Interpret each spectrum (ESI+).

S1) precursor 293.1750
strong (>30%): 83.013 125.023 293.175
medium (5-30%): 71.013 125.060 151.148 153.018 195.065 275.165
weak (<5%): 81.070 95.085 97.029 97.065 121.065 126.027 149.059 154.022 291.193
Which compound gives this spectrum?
The ion is C17H25O4+. Eluted at 611 s.
Fragment ions: 293.175 C17H25O4+ (precursor); 275.165 C17H23O3+ (H2O lost); 195.065 C10H11O4+ (C7H14 lost); 153.018 C7H5O4+; 151.148 C11H19+; 149.059 C9H9O2+; 125.060 C7H9O2+; 125.023 C6H5O3+; 97.065 C6H9O+; 83.013 C4H3O2+; 71.013 C3H3O2+

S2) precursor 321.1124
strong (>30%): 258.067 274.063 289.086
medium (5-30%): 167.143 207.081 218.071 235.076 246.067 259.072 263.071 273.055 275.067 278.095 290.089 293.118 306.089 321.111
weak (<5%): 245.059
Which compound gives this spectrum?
The ion is C20H17O4+. Eluted at 614 s.
Fragment ions: 321.111 C20H17O4+ (precursor); 293.118 C19H17O3+ (CO lost); 289.086 C19H13O3+ (CH4O lost); 278.095 C18H14O3+•; 274.063 C18H10O3+•; 263.071 C17H11O3+ (C3H6O lost); 258.067 C18H10O2+•; 246.067 C17H10O2+•; 245.059 C17H9O2+ (C3H8O2 lost); 235.076 C16H11O2+ (C4H6O2 lost); 207.081 C15H11O+

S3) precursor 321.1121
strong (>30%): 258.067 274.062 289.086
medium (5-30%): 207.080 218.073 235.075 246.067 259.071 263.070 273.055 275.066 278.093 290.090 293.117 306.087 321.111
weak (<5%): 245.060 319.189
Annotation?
The ion is C20H17O4+. Eluted at 615 s.
Fragment ions: 321.111 C20H17O4+ (precursor); 293.117 C19H17O3+ (CO lost); 289.086 C19H13O3+ (CH4O lost); 278.093 C18H14O3+•; 274.062 C18H10O3+•; 263.070 C17H11O3+ (C3H6O lost); 258.067 C18H10O2+•; 246.067 C17H10O2+•; 245.060 C17H9O2+ (C3H8O2 lost); 235.075 C16H11O2+ (C4H6O2 lost); 207.080 C15H11O+

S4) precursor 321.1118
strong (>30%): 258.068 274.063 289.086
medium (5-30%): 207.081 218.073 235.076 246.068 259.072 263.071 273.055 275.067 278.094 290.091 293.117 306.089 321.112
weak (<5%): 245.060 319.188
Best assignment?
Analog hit: Terphenyllin | COc1cc(-c2ccc(O)cc2)c(OC)c(O)c1-c1ccc(O)cc1 | [M+H]+ | delta -18.0106 | -H2O. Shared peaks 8, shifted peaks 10. That gives C20H17O4+. Treat the relationship as a lead only. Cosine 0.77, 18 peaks. Eluted at 617 s.
Fragment ions: 321.112 C20H17O4+ (precursor); 289.086 C19H13O3+ (CH4O lost); 274.063 C18H10O3+•; 263.071 C17H11O3+ (C3H6O lost); 258.068 C18H10O2+•; 246.068 C17H10O2+•; 245.060 C17H9O2+ (C3H8O2 lost); 207.081 C15H11O+

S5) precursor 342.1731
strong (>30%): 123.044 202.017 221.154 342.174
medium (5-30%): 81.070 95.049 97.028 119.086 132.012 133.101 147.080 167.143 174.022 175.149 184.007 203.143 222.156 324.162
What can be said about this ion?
Best ion formula, uncertain: C17H28NO4S+. Eluted at 617 s.
Fragment ions: 342.174 C17H28NO4S+ (precursor); 324.162 C17H26NO3S+ (H2O lost); 221.154 C14H21O2+; 203.143 C14H19O+; 202.017 C7H8NO4S+; 184.007 C7H6NO3S+; 175.149 C13H19+; 174.022 C6H8NO3S+; 167.143 C11H19O+; 147.080 C10H11O+; 133.101 C10H13+; 132.012 C4H6NO2S+; 123.044 C7H7O2+; 119.086 C9H11+; 97.028 C5H5O2+; 95.049 C6H7O+; 81.070 C6H9+

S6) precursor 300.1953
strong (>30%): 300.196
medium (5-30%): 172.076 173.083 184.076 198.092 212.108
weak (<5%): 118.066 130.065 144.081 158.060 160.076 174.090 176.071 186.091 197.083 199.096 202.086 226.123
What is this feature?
C19H25NO2, [M+H]+, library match (level 2). SMILES CCCCCCC=CCc1c(C)c(O)c2ccccc2[n+]1[O-]. Eluted at 617 s.
Fragment ions: 300.196 C19H26NO2+ (precursor); 226.123 C15H16NO+ (C4H10O lost); 212.108 C14H14NO+ (C5H12O lost); 202.086 C12H12NO2+ (C7H14 lost); 198.092 C13H12NO+; 197.083 C13H11NO+•; 186.091 C12H12NO+; 184.076 C12H10NO+; 176.071 C10H10NO2+ from *c1c(C)c(O)c2ccccc2[n+]1[O-]; 173.083 C11H11NO+•; 172.076 C11H10NO+; 160.076 C10H10NO+; 158.060 C10H8NO+; 144.081 C10H10N+; 130.065 C9H8N+; 118.066 C8H8N+

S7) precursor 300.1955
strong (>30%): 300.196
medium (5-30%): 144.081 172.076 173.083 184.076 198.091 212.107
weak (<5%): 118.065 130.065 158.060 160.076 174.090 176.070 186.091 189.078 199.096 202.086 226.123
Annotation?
[M+H]+ of C19H25NO2; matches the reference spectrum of CCCCCCC=CCc1c(C)c(O)c2ccccc2[n+]1[O-]. Eluted at 618 s.
Fragment ions: 300.196 C19H26NO2+ (precursor); 226.123 C15H16NO+ (C4H10O lost); 212.107 C14H14NO+ (C5H12O lost); 202.086 C12H12NO2+ (C7H14 lost); 198.091 C13H12NO+; 189.078 C11H11NO2+•; 186.091 C12H12NO+; 184.076 C12H10NO+; 176.070 C10H10NO2+ from *c1c(C)c(O)c2ccccc2[n+]1[O-]; 173.083 C11H11NO+•; 172.076 C11H10NO+; 160.076 C10H10NO+; 158.060 C10H8NO+; 144.081 C10H10N+; 130.065 C9H8N+; 118.065 C8H8N+

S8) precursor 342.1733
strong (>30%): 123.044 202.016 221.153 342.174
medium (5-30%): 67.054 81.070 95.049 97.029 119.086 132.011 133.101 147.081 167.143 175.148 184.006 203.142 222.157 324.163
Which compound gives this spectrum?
Best ion formula, uncertain: C17H28NO4S+. Eluted at 618 s.
Fragment ions: 342.174 C17H28NO4S+ (precursor); 324.163 C17H26NO3S+ (H2O lost); 221.153 C14H21O2+; 203.142 C14H19O+; 202.016 C7H8NO4S+; 184.006 C7H6NO3S+; 175.148 C13H19+; 167.143 C11H19O+; 147.081 C10H11O+; 133.101 C10H13+; 132.011 C4H6NO2S+; 123.044 C7H7O2+; 119.086 C9H11+; 97.029 C5H5O2+; 95.049 C6H7O+; 81.070 C6H9+; 67.054 C5H7+

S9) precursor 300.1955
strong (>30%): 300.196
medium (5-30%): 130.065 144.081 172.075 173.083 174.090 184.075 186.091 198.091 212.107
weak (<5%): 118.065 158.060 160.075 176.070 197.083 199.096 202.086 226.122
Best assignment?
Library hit: CCCCCCC=CCc1c(C)c(O)c2ccccc2[n+]1[O-]; C19H25NO2; [M+H]+. Eluted at 619 s.
Fragment ions: 300.196 C19H26NO2+ (precursor); 226.122 C15H16NO+ (C4H10O lost); 212.107 C14H14NO+ (C5H12O lost); 202.086 C12H12NO2+ (C7H14 lost); 198.091 C13H12NO+; 197.083 C13H11NO+•; 186.091 C12H12NO+; 184.075 C12H10NO+; 176.070 C10H10NO2+ from *c1c(C)c(O)c2ccccc2[n+]1[O-]; 173.083 C11H11NO+•; 172.075 C11H10NO+; 160.075 C10H10NO+; 158.060 C10H8NO+; 144.081 C10H10N+; 130.065 C9H8N+; 118.065 C8H8N+

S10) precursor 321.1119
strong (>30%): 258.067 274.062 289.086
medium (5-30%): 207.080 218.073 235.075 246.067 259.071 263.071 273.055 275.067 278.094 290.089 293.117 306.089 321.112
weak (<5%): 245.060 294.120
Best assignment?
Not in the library, but it fragments like Terphenyllin (COc1cc(-c2ccc(O)cc2)c(OC)c(O)c1-c1ccc(O)cc1) offset by -18.0106 = -H2O. (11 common, 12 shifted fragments) That gives C20H17O4+. Treat the relationship as a lead only. Eluted at 621 s.
Fragment ions: 321.112 C20H17O4+ (precursor); 289.086 C19H13O3+ (CH4O lost); 274.062 C18H10O3+•; 263.071 C17H11O3+ (C3H6O lost); 258.067 C18H10O2+•; 246.067 C17H10O2+•; 245.060 C17H9O2+ (C3H8O2 lost); 207.080 C15H11O+

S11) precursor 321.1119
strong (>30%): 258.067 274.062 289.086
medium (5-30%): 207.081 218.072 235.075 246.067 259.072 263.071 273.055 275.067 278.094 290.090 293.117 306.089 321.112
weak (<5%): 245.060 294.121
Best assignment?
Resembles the [M+H]+ spectrum of Terphenyllin (COc1cc(-c2ccc(O)cc2)c(OC)c(O)c1-c1ccc(O)cc1, m/z 339.1227); the precursor differs by -H2O. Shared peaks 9, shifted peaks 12. Ion formula C20H17O4+. Treat the relationship as a lead only. Eluted at 622 s.
Fragment ions: 321.112 C20H17O4+ (precursor); 289.086 C19H13O3+ (CH4O lost); 274.062 C18H10O3+•; 263.071 C17H11O3+ (C3H6O lost); 258.067 C18H10O2+•; 246.067 C17H10O2+•; 245.060 C17H9O2+ (C3H8O2 lost); 207.081 C15H11O+

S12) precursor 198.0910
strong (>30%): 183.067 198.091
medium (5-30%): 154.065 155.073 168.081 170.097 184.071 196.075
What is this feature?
The ion is C13H12NO+. Eluted at 623 s.
Fragment ions: 198.091 C13H12NO+ (precursor); 183.067 C12H9NO+•; 170.097 C12H12N+ (CO lost); 168.081 C12H10N+ (CH2O lost); 155.073 C11H9N+•; 154.065 C11H8N+ (C2H4O lost)

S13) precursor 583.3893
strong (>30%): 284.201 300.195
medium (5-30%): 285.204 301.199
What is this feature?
Not annotated. Eluted at 625 s.

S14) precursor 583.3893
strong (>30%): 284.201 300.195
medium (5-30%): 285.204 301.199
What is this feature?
No confident match or formula. Eluted at 626 s.

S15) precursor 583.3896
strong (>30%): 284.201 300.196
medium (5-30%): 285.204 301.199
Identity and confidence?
Not annotated. Eluted at 628 s.

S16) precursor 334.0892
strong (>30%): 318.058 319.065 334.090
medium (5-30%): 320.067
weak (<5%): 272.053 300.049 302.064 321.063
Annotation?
Likely formula C20H15NO2S ([M+H]+, ion C20H16NO2S+). Eluted at 629 s.
Fragment ions: 334.090 C20H16NO2S+ (precursor); 319.065 C19H13NO2S+•; 318.058 C19H12NO2S+ (CH4 lost); 302.064 C19H12NOS+ (CH4O lost)

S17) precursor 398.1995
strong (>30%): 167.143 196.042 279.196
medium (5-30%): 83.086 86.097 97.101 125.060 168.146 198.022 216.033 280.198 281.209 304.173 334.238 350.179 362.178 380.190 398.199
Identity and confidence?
Best ion formula, uncertain: C20H32NO5S+. Eluted at 629 s.
Fragment ions: 398.199 C20H32NO5S+ (precursor); 380.190 C20H30NO4S+ (H2O lost); 362.178 C20H28NO3S+ (2 H2O lost); 350.179 C19H28NO3S+ (CH4O2 lost); 334.238 C20H32NO3+ (O2S lost); 304.173 C18H26NOS+ (C2H6O4 lost); 279.196 C17H27O3+; 216.033 C8H10NO4S+; 198.022 C8H8NO3S+; 196.042 C9H10NO2S+; 167.143 C11H19O+; 125.060 C7H9O2+; 97.101 C7H13+; 86.097 C5H12N+; 83.086 C6H11+

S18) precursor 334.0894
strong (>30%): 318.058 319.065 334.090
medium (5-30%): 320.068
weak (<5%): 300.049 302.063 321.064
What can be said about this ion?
Likely formula C20H15NO2S ([M+H]+, ion C20H16NO2S+). Eluted at 630 s.
Fragment ions: 334.090 C20H16NO2S+ (precursor); 319.065 C19H13NO2S+•; 318.058 C19H12NO2S+ (CH4 lost); 302.063 C19H12NOS+ (CH4O lost)

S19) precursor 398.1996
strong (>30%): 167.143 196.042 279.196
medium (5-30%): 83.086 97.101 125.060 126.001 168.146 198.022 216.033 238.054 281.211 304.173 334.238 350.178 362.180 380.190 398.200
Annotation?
Best ion formula, uncertain: C20H32NO5S+. Eluted at 631 s.
Fragment ions: 398.200 C20H32NO5S+ (precursor); 380.190 C20H30NO4S+ (H2O lost); 362.180 C20H28NO3S+ (2 H2O lost); 350.178 C19H28NO3S+ (CH4O2 lost); 334.238 C20H32NO3+ (O2S lost); 304.173 C18H26NOS+ (C2H6O4 lost); 281.211 C17H29O3+; 279.196 C17H27O3+; 238.054 C11H12NO3S+; 216.033 C8H10NO4S+; 198.022 C8H8NO3S+; 196.042 C9H10NO2S+; 167.143 C11H19O+; 126.001 C5H4NOS+; 125.060 C7H9O2+; 97.101 C7H13+; 83.086 C6H11+

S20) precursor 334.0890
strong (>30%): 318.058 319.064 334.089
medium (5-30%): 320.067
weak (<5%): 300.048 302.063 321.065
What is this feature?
Likely formula C20H15NO2S ([M+H]+, ion C20H16NO2S+). Eluted at 632 s.
Fragment ions: 334.089 C20H16NO2S+ (precursor); 319.064 C19H13NO2S+•; 318.058 C19H12NO2S+ (CH4 lost); 302.063 C19H12NOS+ (CH4O lost)

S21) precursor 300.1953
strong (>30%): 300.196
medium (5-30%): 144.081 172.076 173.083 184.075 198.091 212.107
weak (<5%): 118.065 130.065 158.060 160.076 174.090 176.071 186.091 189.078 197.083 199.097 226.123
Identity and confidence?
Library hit: CCCCCCC=CCc1c(C)c(O)c2ccccc2[n+]1[O-]; C19H25NO2; [M+H]+. Eluted at 633 s.
Fragment ions: 300.196 C19H26NO2+ (precursor); 226.123 C15H16NO+ (C4H10O lost); 212.107 C14H14NO+ (C5H12O lost); 198.091 C13H12NO+; 197.083 C13H11NO+•; 189.078 C11H11NO2+•; 186.091 C12H12NO+; 184.075 C12H10NO+; 176.071 C10H10NO2+ from *c1c(C)c(O)c2ccccc2[n+]1[O-]; 173.083 C11H11NO+•; 172.076 C11H10NO+; 160.076 C10H10NO+; 158.060 C10H8NO+; 144.081 C10H10N+; 130.065 C9H8N+; 118.065 C8H8N+

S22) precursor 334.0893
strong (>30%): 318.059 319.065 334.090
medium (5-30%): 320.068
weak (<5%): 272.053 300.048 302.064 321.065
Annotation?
Likely formula C20H15NO2S ([M+H]+, ion C20H16NO2S+). Eluted at 635 s.
Fragment ions: 334.090 C20H16NO2S+ (precursor); 319.065 C19H13NO2S+•; 318.059 C19H12NO2S+ (CH4 lost); 302.064 C19H12NOS+ (CH4O lost)

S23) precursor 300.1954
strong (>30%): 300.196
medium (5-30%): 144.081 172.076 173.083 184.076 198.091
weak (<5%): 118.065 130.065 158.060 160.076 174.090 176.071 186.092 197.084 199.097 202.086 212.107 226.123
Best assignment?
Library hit: CCCCCCC=CCc1c(C)c(O)c2ccccc2[n+]1[O-]; C19H25NO2; [M+H]+. Eluted at 635 s.
Fragment ions: 300.196 C19H26NO2+ (precursor); 226.123 C15H16NO+ (C4H10O lost); 212.107 C14H14NO+ (C5H12O lost); 202.086 C12H12NO2+ (C7H14 lost); 198.091 C13H12NO+; 197.084 C13H11NO+•; 186.092 C12H12NO+; 184.076 C12H10NO+; 176.071 C10H10NO2+ from *c1c(C)c(O)c2ccccc2[n+]1[O-]; 173.083 C11H11NO+•; 172.076 C11H10NO+; 160.076 C10H10NO+; 158.060 C10H8NO+; 144.081 C10H10N+; 130.065 C9H8N+; 118.065 C8H8N+

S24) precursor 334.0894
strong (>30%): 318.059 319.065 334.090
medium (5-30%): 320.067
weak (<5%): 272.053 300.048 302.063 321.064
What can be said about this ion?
Likely formula C20H15NO2S ([M+H]+, ion C20H16NO2S+). Eluted at 636 s.
Fragment ions: 334.090 C20H16NO2S+ (precursor); 319.065 C19H13NO2S+•; 318.059 C19H12NO2S+ (CH4 lost); 302.063 C19H12NOS+ (CH4O lost)

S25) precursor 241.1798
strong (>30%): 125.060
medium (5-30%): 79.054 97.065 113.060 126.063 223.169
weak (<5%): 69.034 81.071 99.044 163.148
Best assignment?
The ion is C14H25O3+. Eluted at 638 s.
Fragment ions: 223.169 C14H23O2+ (H2O lost); 163.148 C12H19+ (C2H6O3 lost); 125.060 C7H9O2+; 113.060 C6H9O2+; 97.065 C6H9O+; 81.071 C6H9+; 79.054 C6H7+

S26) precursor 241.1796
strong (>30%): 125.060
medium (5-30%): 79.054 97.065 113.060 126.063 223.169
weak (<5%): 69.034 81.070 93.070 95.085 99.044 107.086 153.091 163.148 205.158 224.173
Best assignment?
The ion is C14H25O3+. Eluted at 639 s.
Fragment ions: 223.169 C14H23O2+ (H2O lost); 125.060 C7H9O2+; 113.060 C6H9O2+; 97.065 C6H9O+; 79.054 C6H7+

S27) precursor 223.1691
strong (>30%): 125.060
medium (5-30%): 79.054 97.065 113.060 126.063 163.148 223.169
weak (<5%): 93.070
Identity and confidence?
The ion is C14H23O2+. Eluted at 639 s.
Fragment ions: 223.169 C14H23O2+ (precursor); 163.148 C12H19+ (C2H4O2 lost); 125.060 C7H9O2+ (C7H14 lost); 113.060 C6H9O2+; 97.065 C6H9O+; 93.070 C7H9+; 79.054 C6H7+

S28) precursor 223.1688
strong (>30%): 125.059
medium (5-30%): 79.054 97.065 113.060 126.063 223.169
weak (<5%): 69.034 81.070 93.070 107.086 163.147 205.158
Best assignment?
The ion is C14H23O2+. Eluted at 641 s.
Fragment ions: 223.169 C14H23O2+ (precursor); 163.147 C12H19+ (C2H4O2 lost); 125.059 C7H9O2+ (C7H14 lost); 113.060 C6H9O2+; 107.086 C8H11+; 97.065 C6H9O+; 81.070 C6H9+; 79.054 C6H7+

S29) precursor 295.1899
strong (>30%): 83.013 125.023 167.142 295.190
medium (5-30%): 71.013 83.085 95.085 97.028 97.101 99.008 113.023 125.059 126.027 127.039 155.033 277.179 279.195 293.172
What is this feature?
The ion is C17H27O4+. Eluted at 644 s.
Fragment ions: 295.190 C17H27O4+ (precursor); 277.179 C17H25O3+ (H2O lost); 167.142 C11H19O+; 155.033 C7H7O4+; 127.039 C6H7O3+; 125.059 C7H9O2+; 125.023 C6H5O3+; 113.023 C5H5O3+; 99.008 C4H3O3+; 97.101 C7H13+; 97.028 C5H5O2+; 95.085 C7H11+; 83.085 C6H11+; 83.013 C4H3O2+; 71.013 C3H3O2+

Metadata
Source: Burkholderia
Instrument: impact
Extract: solid-phase extraction
Strain: Burkholderia multivorans CF-1
Time: 24 h
Medium: LB
Project: Burkholderia trimethoprim LB
Keywords: Burkholderia, Trimethoprim
